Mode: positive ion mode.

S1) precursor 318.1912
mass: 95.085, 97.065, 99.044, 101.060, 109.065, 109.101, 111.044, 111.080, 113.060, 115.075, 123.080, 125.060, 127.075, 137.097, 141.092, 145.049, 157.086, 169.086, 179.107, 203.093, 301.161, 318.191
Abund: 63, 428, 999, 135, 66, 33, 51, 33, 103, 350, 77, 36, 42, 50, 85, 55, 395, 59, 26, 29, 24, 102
ann: C7H11+, C6H9O+, C5H7O2+, C5H9O2+, C7H9O+, -, C6H7O2+, -, C6H9O2+, C6H11O2+, C8H11O+ (loss of C7H17NO5), -, C7H11O2+ (loss of C8H17NO4), C9H13O+ (loss of C6H15NO5), C8H13O2+ (loss of C7H15NO4), C6H9O4+ (loss of C9H19NO2), C8H13O3+ (loss of C7H15NO3), C9H13O3+ (loss of C6H15NO3), -, -, -, precursor
Call: Composition C15H28NO6+; not identified further. (p = 0.98). Retention time: 0.0 min.

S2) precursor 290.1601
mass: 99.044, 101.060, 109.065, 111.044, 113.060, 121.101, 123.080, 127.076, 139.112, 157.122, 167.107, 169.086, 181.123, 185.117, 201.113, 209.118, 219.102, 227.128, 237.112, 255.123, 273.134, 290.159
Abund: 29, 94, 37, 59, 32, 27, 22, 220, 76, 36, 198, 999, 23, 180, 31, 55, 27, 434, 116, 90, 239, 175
ann: -, C5H9O2+ (loss of C8H15NO4), -, C6H7O2+ (loss of C7H17NO4), -, -, -, C7H11O2+ (loss of C6H13NO4), C9H15O+ (loss of C4H9NO5), -, C10H15O2+ (loss of C3H9NO4), C9H13O3+ (loss of C4H11NO3), -, C10H17O3+ (loss of C3H7NO3), -, C12H17O3+ (loss of CH7NO3), -, C12H19O4+ (loss of CH5NO2), C13H17O4+ (loss of 2 H2O + NH3), C13H19O5+ (loss of H2O + NH3), C13H21O6+ (loss of NH3), precursor
Call: Composition C13H24NO6+; not identified further. (p = 0.99). Retention time: 0.2 min.

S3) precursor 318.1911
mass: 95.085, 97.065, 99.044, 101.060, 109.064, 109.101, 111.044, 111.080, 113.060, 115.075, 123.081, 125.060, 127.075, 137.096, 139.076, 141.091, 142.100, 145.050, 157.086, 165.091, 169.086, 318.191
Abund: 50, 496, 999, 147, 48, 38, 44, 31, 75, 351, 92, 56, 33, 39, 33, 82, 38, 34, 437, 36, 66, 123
ann: C7H11+, C6H9O+, C5H7O2+, C5H9O2+, C7H9O+, -, C6H7O2+, -, C6H9O2+, C6H11O2+, C8H11O+ (loss of C7H17NO5), C7H9O2+ (loss of C8H19NO4), -, -, -, C8H13O2+ (loss of C7H15NO4), -, -, C8H13O3+ (loss of C7H15NO3), -, C9H13O3+ (loss of C6H15NO3), precursor
Call: Composition C15H28NO6+; not identified further. (p = 0.98). Retention time: 0.3 min.

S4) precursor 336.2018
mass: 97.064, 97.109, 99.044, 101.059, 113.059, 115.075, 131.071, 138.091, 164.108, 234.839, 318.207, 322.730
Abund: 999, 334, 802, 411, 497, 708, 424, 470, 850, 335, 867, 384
ann: C6H9O+, -, C5H7O2+, C5H9O2+, -, C6H11O2+, C6H11O3+, C8H12NO+ (loss of C7H18O6), C10H14NO+ (loss of C5H16O6), -, -, -
Call: Composition C15H30NO7+; not identified further. This ion alone may not settle the call. (p = 0.94). Retention time: 0.6 min.

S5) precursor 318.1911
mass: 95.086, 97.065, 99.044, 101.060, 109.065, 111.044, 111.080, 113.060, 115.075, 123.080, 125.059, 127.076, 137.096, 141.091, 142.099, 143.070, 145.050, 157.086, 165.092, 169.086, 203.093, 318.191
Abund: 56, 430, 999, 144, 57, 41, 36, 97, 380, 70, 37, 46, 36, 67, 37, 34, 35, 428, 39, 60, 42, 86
ann: C7H11+, C6H9O+, C5H7O2+, C5H9O2+, C7H9O+, C6H7O2+, -, C6H9O2+, C6H11O2+, C8H11O+ (loss of C7H17NO5), -, C7H11O2+ (loss of C8H17NO4), -, C8H13O2+ (loss of C7H15NO4), -, -, -, C8H13O3+ (loss of C7H15NO3), -, C9H13O3+ (loss of C6H15NO3), -, precursor
Call: Composition C15H28NO6+; not identified further. (p = 0.98). Retention time: 0.7 min.

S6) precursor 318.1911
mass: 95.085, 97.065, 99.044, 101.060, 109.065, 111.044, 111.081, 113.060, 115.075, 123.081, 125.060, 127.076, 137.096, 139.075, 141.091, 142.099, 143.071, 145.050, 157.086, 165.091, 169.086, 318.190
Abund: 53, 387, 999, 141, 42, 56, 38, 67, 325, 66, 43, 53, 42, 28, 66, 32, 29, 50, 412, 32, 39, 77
ann: C7H11+, C6H9O+, C5H7O2+, C5H9O2+, C7H9O+, C6H7O2+, -, C6H9O2+, C6H11O2+, C8H11O+ (loss of C7H17NO5), C7H9O2+ (loss of C8H19NO4), C7H11O2+ (loss of C8H17NO4), C9H13O+ (loss of C6H15NO5), -, C8H13O2+ (loss of C7H15NO4), -, -, C6H9O4+ (loss of C9H19NO2), C8H13O3+ (loss of C7H15NO3), -, -, precursor
Call: C15H28NO6+; most likely C15H24O6 as [M+NH4]+. No structure assigned. (p = 0.93). Retention time: 0.8 min.

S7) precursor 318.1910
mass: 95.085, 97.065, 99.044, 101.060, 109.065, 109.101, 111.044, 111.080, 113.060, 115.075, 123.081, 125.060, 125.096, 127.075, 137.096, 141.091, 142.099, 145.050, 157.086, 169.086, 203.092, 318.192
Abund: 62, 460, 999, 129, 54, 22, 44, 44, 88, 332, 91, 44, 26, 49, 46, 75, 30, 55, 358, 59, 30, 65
ann: C7H11+, C6H9O+, C5H7O2+, C5H9O2+, C7H9O+, -, C6H7O2+, C7H11O+, C6H9O2+, C6H11O2+, C8H11O+ (loss of C7H17NO5), C7H9O2+ (loss of C8H19NO4), -, C7H11O2+ (loss of C8H17NO4), C9H13O+ (loss of C6H15NO5), C8H13O2+ (loss of C7H15NO4), -, C6H9O4+ (loss of C9H19NO2), C8H13O3+ (loss of C7H15NO3), C9H13O3+ (loss of C6H15NO3), -, precursor
Call: Composition C15H28NO6+; not identified further. (p = 0.98). Retention time: 1.0 min.

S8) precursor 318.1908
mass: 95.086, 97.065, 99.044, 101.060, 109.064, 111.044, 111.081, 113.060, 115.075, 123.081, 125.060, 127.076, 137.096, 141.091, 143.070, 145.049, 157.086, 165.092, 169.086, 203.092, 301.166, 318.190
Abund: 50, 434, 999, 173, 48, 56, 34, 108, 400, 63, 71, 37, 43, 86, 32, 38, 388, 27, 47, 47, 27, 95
ann: C7H11+, C6H9O+, C5H7O2+, C5H9O2+, C7H9O+, C6H7O2+, -, C6H9O2+, C6H11O2+, C8H11O+ (loss of C7H17NO5), C7H9O2+ (loss of C8H19NO4), -, C9H13O+ (loss of C6H15NO5), C8H13O2+ (loss of C7H15NO4), -, -, C8H13O3+ (loss of C7H15NO3), -, C9H13O3+ (loss of C6H15NO3), C9H15O5+ (loss of C6H13NO), -, precursor
Call: Composition C15H28NO6+; not identified further. (p = 0.98). Retention time: 1.3 min.

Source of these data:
Species: Homo sapiens
Mass spectrometer: LTQ Velos ETD
Material: blood plasma
Method: LC-MS/MS lipidomics positive mode
Clinical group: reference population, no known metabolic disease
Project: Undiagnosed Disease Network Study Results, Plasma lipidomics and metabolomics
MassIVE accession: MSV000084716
